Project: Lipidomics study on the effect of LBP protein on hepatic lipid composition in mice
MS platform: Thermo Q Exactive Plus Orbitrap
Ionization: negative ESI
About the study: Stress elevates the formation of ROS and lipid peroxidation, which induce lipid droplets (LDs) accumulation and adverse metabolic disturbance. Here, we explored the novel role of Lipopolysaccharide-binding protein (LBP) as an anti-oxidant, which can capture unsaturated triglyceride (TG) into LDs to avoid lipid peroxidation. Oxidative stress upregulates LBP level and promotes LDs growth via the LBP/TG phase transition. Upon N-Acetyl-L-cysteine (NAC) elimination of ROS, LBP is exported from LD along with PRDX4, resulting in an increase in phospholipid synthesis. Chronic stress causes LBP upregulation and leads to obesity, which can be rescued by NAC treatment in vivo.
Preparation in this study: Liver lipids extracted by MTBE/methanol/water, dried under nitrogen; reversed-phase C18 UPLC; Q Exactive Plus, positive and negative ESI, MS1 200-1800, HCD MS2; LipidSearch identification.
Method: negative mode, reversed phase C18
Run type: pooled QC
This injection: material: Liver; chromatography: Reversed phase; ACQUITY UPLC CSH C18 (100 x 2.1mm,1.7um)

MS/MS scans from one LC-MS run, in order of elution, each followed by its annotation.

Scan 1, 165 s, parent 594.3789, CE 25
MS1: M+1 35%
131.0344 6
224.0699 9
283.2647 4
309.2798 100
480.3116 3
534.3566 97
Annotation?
Lipid: LPC 20:1 (C28H56NO7P, [M+HCOO]-).

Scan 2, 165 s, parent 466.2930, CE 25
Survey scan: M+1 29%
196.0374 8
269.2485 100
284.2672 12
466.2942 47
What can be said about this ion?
Fragments: 269.2485 C17H33O2-, 196.0374 C5H11NO5P-. [M-H]- of LPE 17:0, C22H46NO7P (rule-based lipid annotation). The spectrum gives chain length, not branching or attachment site.

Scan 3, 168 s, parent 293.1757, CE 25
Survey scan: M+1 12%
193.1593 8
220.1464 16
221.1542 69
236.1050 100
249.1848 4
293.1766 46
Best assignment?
Fragment formulas: 249.1848 C16H25O2-, 221.1542 C14H21O2-, 193.1593 C13H21O-. Composition C17H25O4-; not identified further. Confidence 1.00.

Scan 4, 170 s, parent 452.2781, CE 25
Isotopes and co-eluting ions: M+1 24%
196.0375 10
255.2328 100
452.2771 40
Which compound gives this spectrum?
Fragments: 255.2328 C16H31O2-, 196.0375 C5H11NO5P-. Level 3: LPE 16:0 | C21H44NO7P | [M-H]-.

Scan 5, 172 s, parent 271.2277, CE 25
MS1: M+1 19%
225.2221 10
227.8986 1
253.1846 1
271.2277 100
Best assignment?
Composition C16H31O3-; not identified further. Class: Fatty Acyls. Confidence 1.00.

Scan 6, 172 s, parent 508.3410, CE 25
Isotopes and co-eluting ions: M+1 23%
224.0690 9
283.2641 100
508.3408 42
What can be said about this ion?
Likely formula C25H52NO7P ([M-H]-, ion C25H51NO7P-). Class: Glycerophospholipids. Confidence 0.99.
Ranked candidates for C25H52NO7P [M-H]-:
- 47% CCCCCCCCCCCCCCCCCC(=O)OCC(O)COP(=O)(O)OCCN(C)C
- 53% not listed

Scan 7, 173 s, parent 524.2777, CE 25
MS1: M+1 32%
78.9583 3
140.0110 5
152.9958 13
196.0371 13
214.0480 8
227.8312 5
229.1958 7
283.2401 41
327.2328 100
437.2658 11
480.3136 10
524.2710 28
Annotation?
Main product ions: 327.2328 C22H31O2-, 196.0371 C5H11NO5P-. [M-H]- of LPE 22:6, C27H44NO7P (rule-based lipid annotation).

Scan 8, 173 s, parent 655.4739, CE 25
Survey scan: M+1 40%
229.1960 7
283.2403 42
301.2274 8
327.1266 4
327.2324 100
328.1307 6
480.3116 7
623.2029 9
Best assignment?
Composition C44H63O4-; not identified further. Class: Fatty Acyls. This ion alone may not settle the call. Confidence 0.97.

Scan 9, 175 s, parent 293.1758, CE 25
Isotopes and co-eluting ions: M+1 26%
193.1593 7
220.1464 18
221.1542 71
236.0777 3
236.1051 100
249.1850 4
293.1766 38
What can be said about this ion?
Assigned ions: 249.1850 C16H25O2-, 221.1542 C14H21O2-, 193.1593 C13H21O-. Likely formula C17H26O4 ([M-H]-, ion C17H25O4-). Confidence 0.98.
Ranked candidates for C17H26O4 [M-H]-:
- 36% CC(C)(C)C1=CC(O)(CCC(=O)O)C=C(C(C)(C)C)C1=O
- 4% CCOC(=O)C1=CC(O)(C(C)(C)C)C(=O)C(C(C)(C)C)=C1
- 4% (3,5-ditert-butyl-4-hydroxyphenyl) 3-hydroxypropanoate, CC(C)(C)c1cc(OC(=O)CCO)cc(C(C)(C)C)c1O
- 56% not listed

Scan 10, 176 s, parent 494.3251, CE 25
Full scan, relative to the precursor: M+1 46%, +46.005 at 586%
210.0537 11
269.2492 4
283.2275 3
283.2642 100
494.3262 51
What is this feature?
Main product ions: 283.2642 C18H35O2-, 269.2492 C17H33O2-, 210.0537 C6H13NO5P-. Likely formula C24H50NO7P ([M-H]-, ion C24H49NO7P-). Class: Glycerophospholipids. Confidence 0.97.
Ranked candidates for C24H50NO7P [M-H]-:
- 50% CCCCCCCCCCCCCCCCCC(=O)OCC(O)COP(=O)(O)OCCNC
- 6% CCCCCCCCCCCCCCCCCC(=O)OCC(COP(=O)(O)OCCN)OC
- 44% not listed

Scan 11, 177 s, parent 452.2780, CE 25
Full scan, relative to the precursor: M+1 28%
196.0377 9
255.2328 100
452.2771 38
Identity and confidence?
Lipid: LPE 16:0 (C21H44NO7P, [M-H]-). Branching and the place of the chain on the backbone are not determined.

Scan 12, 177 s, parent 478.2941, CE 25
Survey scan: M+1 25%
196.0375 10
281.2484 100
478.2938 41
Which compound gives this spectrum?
[M-H]- of LPE 18:1, C23H46NO7P (rule-based lipid annotation).

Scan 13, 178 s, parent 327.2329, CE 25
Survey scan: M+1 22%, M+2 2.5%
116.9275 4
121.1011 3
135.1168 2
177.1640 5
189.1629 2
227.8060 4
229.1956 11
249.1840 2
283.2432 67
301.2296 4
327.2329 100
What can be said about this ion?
Main product ions: 283.2432 C21H31-, 229.1956 C17H25-, 177.1640 C13H21-. Composition C22H31O2-; not identified further. Class: Fatty Acyls. May be an in-source fragment. Confidence 1.00.

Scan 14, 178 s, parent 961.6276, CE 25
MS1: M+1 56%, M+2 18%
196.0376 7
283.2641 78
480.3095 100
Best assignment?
Fragment formulas: 480.3095 C23H47NO7P-, 283.2641 C18H35O2-. Composition C46H95N2O14P2-; not identified further. Class: Glycerophospholipids. Confidence 0.91.

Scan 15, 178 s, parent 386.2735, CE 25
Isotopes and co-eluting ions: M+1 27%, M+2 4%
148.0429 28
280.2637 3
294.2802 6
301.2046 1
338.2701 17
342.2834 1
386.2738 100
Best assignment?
Assigned ions: 338.2701 C20H36NO3-, 294.2802 C19H36NO-, 148.0429 C5H10NO2S-. Met-C16:0, CCCCCCCCCCCCCCCC(=O)NC(CCSC)C(=O)O or a close isomer (C21H41NO3S, [M-H]-). Class: Carboxylic acids and derivatives. Confidence 0.94.
Ranked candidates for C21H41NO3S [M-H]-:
- 94% Met-C16:0, CCCCCCCCCCCCCCCC(=O)NC(CCSC)C(=O)O
- 6% not listed

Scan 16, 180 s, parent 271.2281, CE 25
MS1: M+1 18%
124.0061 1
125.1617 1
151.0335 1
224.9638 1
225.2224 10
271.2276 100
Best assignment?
Composition C16H31O3-; not identified further. Class: Fatty Acyls. Confidence 1.00.

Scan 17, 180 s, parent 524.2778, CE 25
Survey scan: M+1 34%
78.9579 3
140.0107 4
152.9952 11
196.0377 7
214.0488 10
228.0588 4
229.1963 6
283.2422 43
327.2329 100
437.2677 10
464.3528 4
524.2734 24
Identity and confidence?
Fragment formulas: 327.2329 C22H31O2-, 283.2422 C21H31-, 152.9952 C3H6O5P-. lysophosphatidylethanolamine; LPE 22:6; C27H44NO7P; [M-H]-.

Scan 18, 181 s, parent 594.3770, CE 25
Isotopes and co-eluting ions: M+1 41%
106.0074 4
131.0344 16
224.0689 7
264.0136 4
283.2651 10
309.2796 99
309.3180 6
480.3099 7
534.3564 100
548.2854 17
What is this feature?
Lipid: LPC 20:1 (C28H56NO7P, [M+HCOO]-).

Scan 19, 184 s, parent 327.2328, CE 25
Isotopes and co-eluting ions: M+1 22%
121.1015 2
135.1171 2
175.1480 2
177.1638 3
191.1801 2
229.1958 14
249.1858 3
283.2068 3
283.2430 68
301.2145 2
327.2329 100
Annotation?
Main product ions: 283.2430 C21H31-, 229.1958 C17H25-. Composition C22H31O2-; not identified further. Class: Fatty Acyls. May be an in-source fragment. Confidence 1.00.

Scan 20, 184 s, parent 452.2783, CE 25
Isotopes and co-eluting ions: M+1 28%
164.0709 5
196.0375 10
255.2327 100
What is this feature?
Peaks explained: 255.2327 C16H31O2-, 196.0375 C5H11NO5P-, 164.0709 C9H10NO2-. Level 3: LPE 16:0 | C21H44NO7P | [M-H]-.

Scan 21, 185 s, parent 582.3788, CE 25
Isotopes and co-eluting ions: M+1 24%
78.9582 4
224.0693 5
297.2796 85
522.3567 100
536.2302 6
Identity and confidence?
Assigned ions: 522.3567 C26H53NO7P-, 297.2796 C19H37O2-, 224.0693 C7H15NO5P-, 78.9582 O3P-. Level 3: LPC 19:0 | C27H56NO7P | [M+HCOO]-. The spectrum gives chain length, not branching or attachment site.

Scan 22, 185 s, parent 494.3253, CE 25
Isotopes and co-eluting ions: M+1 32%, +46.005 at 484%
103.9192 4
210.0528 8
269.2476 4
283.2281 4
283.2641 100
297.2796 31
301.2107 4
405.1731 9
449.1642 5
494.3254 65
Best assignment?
Likely formula C24H50NO7P ([M-H]-, ion C24H49NO7P-). Class: Glycerophospholipids. Confidence 0.95.
Ranked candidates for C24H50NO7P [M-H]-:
- 50% CCCCCCCCCCCCCCCCCC(=O)OCC(O)COP(=O)(O)OCCNC
- 6% CCCCCCCCCCCCCCCCCC(=O)OCC(COP(=O)(O)OCCN)OC
- 44% not listed

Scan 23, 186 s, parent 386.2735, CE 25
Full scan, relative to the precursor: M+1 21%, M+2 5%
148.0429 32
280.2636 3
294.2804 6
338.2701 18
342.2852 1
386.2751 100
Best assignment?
Met-C16:0, CCCCCCCCCCCCCCCC(=O)NC(CCSC)C(=O)O or a close isomer (C21H41NO3S, [M-H]-). Class: Carboxylic acids and derivatives. Confidence 0.94.
Ranked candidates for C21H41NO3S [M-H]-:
- 94% Met-C16:0, CCCCCCCCCCCCCCCC(=O)NC(CCSC)C(=O)O
- 6% not listed

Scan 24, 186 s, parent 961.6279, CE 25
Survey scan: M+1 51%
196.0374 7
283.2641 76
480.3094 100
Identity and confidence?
Assigned ions: 480.3094 C23H47NO7P-, 283.2641 C18H35O2-, 196.0374 C5H11NO5P-. Composition C46H95N2O14P2-; not identified further. Class: Glycerophospholipids. Confidence 0.91.

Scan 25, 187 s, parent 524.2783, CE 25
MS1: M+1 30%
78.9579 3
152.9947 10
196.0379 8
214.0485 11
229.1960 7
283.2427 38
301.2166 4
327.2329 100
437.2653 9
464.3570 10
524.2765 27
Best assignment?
Lipid: LPE 22:6 (C27H44NO7P, [M-H]-). Double-bond position and branching are not determined.

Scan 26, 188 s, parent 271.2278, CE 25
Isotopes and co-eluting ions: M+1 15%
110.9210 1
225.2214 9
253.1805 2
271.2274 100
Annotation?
Composition C16H31O3-; not identified further. Class: Fatty Acyls. Confidence 1.00.

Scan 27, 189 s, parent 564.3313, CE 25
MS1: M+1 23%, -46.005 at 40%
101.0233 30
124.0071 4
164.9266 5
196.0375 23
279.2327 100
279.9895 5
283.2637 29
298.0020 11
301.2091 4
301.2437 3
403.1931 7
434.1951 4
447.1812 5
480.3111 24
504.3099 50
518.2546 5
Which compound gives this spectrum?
Peaks explained: 504.3099 C25H47NO7P-, 283.2637 C18H35O2-, 279.2327 C18H31O2-, 196.0375 C5H11NO5P-. [M+HCOO]- of LPC 18:2, C26H50NO7P (rule-based lipid annotation).

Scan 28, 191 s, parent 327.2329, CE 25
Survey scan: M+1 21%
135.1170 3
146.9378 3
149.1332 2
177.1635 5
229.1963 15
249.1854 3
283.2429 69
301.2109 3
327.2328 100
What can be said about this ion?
Assigned ions: 283.2429 C21H31-, 229.1963 C17H25-. Composition C22H31O2-; not identified further. Class: Fatty Acyls. May be an in-source fragment. Confidence 1.00.

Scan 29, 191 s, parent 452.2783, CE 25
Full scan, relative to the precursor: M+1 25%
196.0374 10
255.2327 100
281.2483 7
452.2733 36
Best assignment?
[M-H]- of LPE 16:0, C21H44NO7P (rule-based lipid annotation).
